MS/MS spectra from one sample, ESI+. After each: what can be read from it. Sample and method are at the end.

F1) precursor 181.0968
181.0962 ... 100 C9H13N2O2+ precursor | 125.0708 ... 65 C6H9N2O+ (C3H4O lost) | 131.9746 ... 10 | 153.1010 ... 8 C8H13N2O+ (CO lost) | 130.0670 ... 7
118.0732 ... 6 | 135.0904 ... 6 C8H11N2+ (CH2O2 lost) | 98.0601 ... 6 C5H8NO+ (C4H5NO lost) | 125.1165 ... 6 | 114.0988 ... 6
145.0818 ... 5 | 151.0897 ... 5 | 133.9703 ... 5
What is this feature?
The ion is C9H13N2O2+. Elutes at 2.9 min.

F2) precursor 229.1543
184.1087 ... 100 | 159.0765 ... 28 C6H11N2O3+ (C5H10 lost) | 139.0848 ... 18 | 141.0644 ... 16 C6H9N2O2+ (C5H12O lost) | 110.0698 ... 15
212.1023 ... 11 | 185.1110 ... 11 | 113.0706 ... 9 C5H9N2O+ | 146.9607 ... 9 | 138.1004 ... 8
200.9722 ... 7 | 181.9508 ... 7 | 153.9547 ... 6 | 166.0980 ... 6 | 136.9548 ... 5
186.1089 ... 5 | 155.0773 ... 5 | 203.9346 ... 5 | 126.0533 ... 4 | 114.9713 ... 4
183.1073 ... 4 | 96.0810 ... 4 | 154.9648 ... 4 | 182.9613 ... 4 | 173.0117 ... 4
135.9487 ... 4 | 107.9540 ... 3 | 131.9742 ... 3 | 142.0759 ... 3 | 184.0489 ... 3
163.9380 ... 3 | 202.9634 ... 3 | 101.9665 ... 3 | 111.0755 ... 3 | 164.9477 ... 3
186.9529 ... 3
Best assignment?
The ion is C11H21N2O3+. Possibly formed in the source. Elutes at 2.5 min.

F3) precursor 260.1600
130.0490 ... 100 C5H8NO3+ | 147.0765 ... 30 C5H11N2O3+ | 244.1647 ... 29 | 110.0709 ... 28 C5H8N3+ | 147.1123 ... 23 C6H15N2O2+
129.1023 ... 12 C6H13N2O+ | 130.0866 ... 11 C6H12NO2+ | 136.0392 ... 10 C7H6NO2+ | 148.0577 ... 10 | 216.1249 ... 9
195.1137 ... 9 | 139.0494 ... 8 C6H7N2O2+ | 181.0598 ... 8 | 199.1169 ... 7 | 102.0554 ... 7 C4H8NO2+
214.1170 ... 6 C9H16N3O3+ (C2H6O lost) | 157.1070 ... 6 | 143.1148 ... 6 | 131.0540 ... 6 | 157.1322 ... 6 C8H17N2O+
215.1396 ... 5 | 136.0748 ... 5 C8H10NO+ | 101.0698 ... 5 C4H9N2O+ | 98.0595 ... 5 C5H8NO+ | 112.0866 ... 5 C5H10N3+
243.1727 ... 5 | 166.0615 ... 5 | 115.0859 ... 5 C5H11N2O+ | 127.0844 ... 4 | 198.1120 ... 4 C10H16NO3+ (CH6N2O lost)
189.1231 ... 4 C8H17N2O3+ (C3H5NO lost) | 95.0608 ... 4 C5H7N2+ | 111.0566 ... 4 | 126.0528 ... 4 | 156.0692 ... 4
171.0786 ... 4
Which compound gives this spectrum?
Likely formula C11H21N3O4 ([M+H]+, ion C11H22N3O4+). Likely class: Carboxylic acids and derivatives. Elutes at 1.2 min.

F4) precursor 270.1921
211.1439 ... 100 C11H19N2O2+ (CH5N3 lost) | 183.1483 ... 85 C10H19N2O+ (C2H5N3O lost) | 270.1926 ... 19 C12H24N5O2+ precursor | 98.0590 ... 13 C5H8NO+ | 212.1465 ... 13
166.1232 ... 11 | 184.1502 ... 10 | 141.1020 ... 9 C7H13N2O+ | 138.1262 ... 8 C9H16N+ | 253.1635 ... 6
110.0585 ... 4 | 169.0985 ... 3 | 113.1096 ... 3 | 210.1617 ... 2 | 155.0806 ... 2
225.1766 ... 2 | 167.1244 ... 2
Identity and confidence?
Likely formula C12H23N5O2 ([M+H]+, ion C12H24N5O2+). Likely class: Carboxylic acids and derivatives. Elutes at 3.2 min.
Candidates for C12H23N5O2 [M+H]+, with the chance of each: cyclo(L-Leu-Arg), CC(C)CC1NC(=O)C(CCCNC(=N)N)NC1=O: 0.44 | CCC(C)C1NC(=O)C(CCCNC(=N)N)NC1=O (in silico): 0.07 | something else: 0.49

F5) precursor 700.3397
229.1541 ... 100 C11H21N2O3+ | 440.2503 ... 25 | 212.1008 ... 20 C7H12N6O2+• | 314.1341 ... 19 | 534.2186 ... 16
230.1573 ... 15 | 243.0985 ... 14 | 441.2510 ... 8 | 535.2258 ... 7 | 245.1138 ... 7
344.1795 ... 7 | 627.2732 ... 7 C36H37F2N4O4+ (C2H7N3 lost) | 309.1484 ... 6 | 480.2122 ... 6 | 230.1142 ... 6
244.1264 ... 6 | 167.0802 ... 6 C8H11N2O2+ | 185.0926 ... 5 C5H14FN2O4+ | 423.2265 ... 5 | 211.1439 ... 5
509.2471 ... 5 | 647.3050 ... 5 | 442.2605 ... 4 | 343.2002 ... 4 | 332.1589 ... 4
516.2152 ... 4 | 498.2055 ... 4 | 200.1394 ... 4 | 215.1015 ... 4 | 184.1089 ... 4
315.1353 ... 4 | 227.1068 ... 4 | 605.2458 ... 4 | 229.1140 ... 3 | 373.1797 ... 3
553.3341 ... 3
Identity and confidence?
Level 4: C38H43F2N7O4 | [M+H]+. Elutes at 5.5 min.

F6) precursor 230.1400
230.1391 ... 100 C12H16N5+ precursor | 124.0863 ... 61 C6H10N3+ | 148.0859 ... 44 C8H10N3+ (C4H6N2 lost) | 149.0811 ... 28 C7H9N4+ (C5H7N lost) | 107.0599 ... 24 C6H7N2+
189.1140 ... 20 | 172.0854 ... 17 C10H10N3+ (C2H6N2 lost) | 131.0589 ... 8 C8H7N2+ (C4H9N3 lost) | 125.0868 ... 5 | 190.1066 ... 5
101.9628 ... 4 | 147.0915 ... 3 C9H11N2+ (C3H5N3 lost) | 168.1022 ... 3 | 173.0751 ... 3 | 191.0923 ... 3
104.0492 ... 3 C7H6N+ | 213.1135 ... 3 C12H13N4+ (NH3 lost) | 119.9759 ... 2 | 177.9538 ... 2 | 121.0754 ... 2
228.0740 ... 2 | 104.0343 ... 2 | 132.9562 ... 2 | 150.0841 ... 2 | 108.0662 ... 2
169.1029 ... 2 | 190.9674 ... 2 | 130.0639 ... 2 | 175.1105 ... 2 | 155.1337 ... 2
183.1080 ... 2 | 171.0847 ... 2 | 176.9368 ... 2 | 138.0936 ... 2 | 144.9374 ... 2
161.1015 ... 2
What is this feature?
The ion is C12H16N5+. Likely class: Diazines. Elutes at 13.1 min.

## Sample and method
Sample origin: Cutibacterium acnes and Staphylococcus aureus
Instrument: maXis
Time: day 7
Medium: BHI broth, anaerobic
Material: culture supernatant
Treatment: coculture
Extract: methanol-water (4:1)
Strain: KPA171202 and JE2
Dataset: C.acnes and S.aureus BHI coculture
MassIVE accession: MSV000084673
